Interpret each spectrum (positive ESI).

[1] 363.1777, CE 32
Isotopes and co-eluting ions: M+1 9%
301.179|2 / 302.812|2 / 345.168|10 [C18H26NaO5+] / 363.178|100 [C18H28NaO6+ precursor]
Result: The ion is C18H28NaO6+. Retention 492 s.

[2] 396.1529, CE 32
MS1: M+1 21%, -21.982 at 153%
70.065|1 [C4H8N+] / 99.031|1 / 138.053|13 [C5H9NNaO2+] / 266.178|1 / 281.089|5 / 299.100|24 [C14H16N2NaO4+] / 378.265|2 / 396.152|100 [C19H23N3NaO5+ precursor]
Result: Ion C19H23N3NaO5+, likely [M+Na]+ of C19H23N3O5; structure open. Retention 493 s.
Possible structures for C19H23N3O5 [M+Na]+ (probability): O=C1CCC(C(=O)NC(Cc2ccccc2)C(=O)N2CCCC2C(=O)O)N1, p=0.48 | CC(C)CC(C(=O)N1CCCC1C(=O)O)n1c(O)nc2ccccc2c1=O, p=0.05 | none of these, p=0.47

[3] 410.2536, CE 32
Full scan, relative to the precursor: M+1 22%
59.914|1 / 81.070|3 [C6H9+] / 84.044|7 [C4H6NO+] / 86.097|23 [C5H12N+] / 87.100|6 / 99.081|2 [C6H11O+] / 120.081|3 [C8H10N+] / 128.032|2 / 129.067|2 / 129.101|2 / 132.102|5 [C6H14NO2+] / 133.105|2 / 168.208|2 / 171.113|2 / 183.793|2 / 234.151|6 / 280.154|4 [C15H22NO4+] / 294.172|8 / 338.204|2 / 346.237|3 [C21H32NO3+] / 364.251|3 / 374.223|2 / 378.266|4 / 392.243|10 [C22H34NO5+] / 410.253|100 [C22H36NO6+ precursor]
Result: The ion is C22H36NO6+. Retention 495 s.

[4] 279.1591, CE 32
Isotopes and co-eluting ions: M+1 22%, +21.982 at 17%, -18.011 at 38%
81.070|5 [C6H9+] / 84.960|4 / 91.055|5 [C7H7+] / 93.070|10 [C7H9+] / 133.065|7 [C9H9O+] / 135.081|9 [C9H11O+] / 137.061|15 / 147.081|7 [C10H11O+] / 149.024|28 [C8H5O3+] / 151.077|7 / 159.082|6 / 159.116|6 [C12H15+] / 163.076|12 [C10H11O2+] / 173.098|5 / 177.093|7 / 183.117|4 [C14H15+] / 201.129|12 / 208.886|9 / 215.145|7 / 218.869|5 / 219.140|12 / 232.929|6 / 233.156|11 / 243.140|16 / 261.149|100 [C16H21O3+] / 279.162|23 [C16H23O4+ precursor]
Result: The ion is C16H23O4+. Retention 495 s.

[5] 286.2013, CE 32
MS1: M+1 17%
60.081|9 [C3H10N+] / 85.029|100 [C4H5O2+] / 125.096|9 [C8H13O+] / 227.128|18 [C12H19O4+] / 286.201|74 [C15H28NO4+ precursor]
Result: The ion is C15H28NO4+. Likely class: Fatty Acyls. Retention 496 s.

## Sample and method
MS platform: Thermo Q Exactive HF-X Orbitrap
Study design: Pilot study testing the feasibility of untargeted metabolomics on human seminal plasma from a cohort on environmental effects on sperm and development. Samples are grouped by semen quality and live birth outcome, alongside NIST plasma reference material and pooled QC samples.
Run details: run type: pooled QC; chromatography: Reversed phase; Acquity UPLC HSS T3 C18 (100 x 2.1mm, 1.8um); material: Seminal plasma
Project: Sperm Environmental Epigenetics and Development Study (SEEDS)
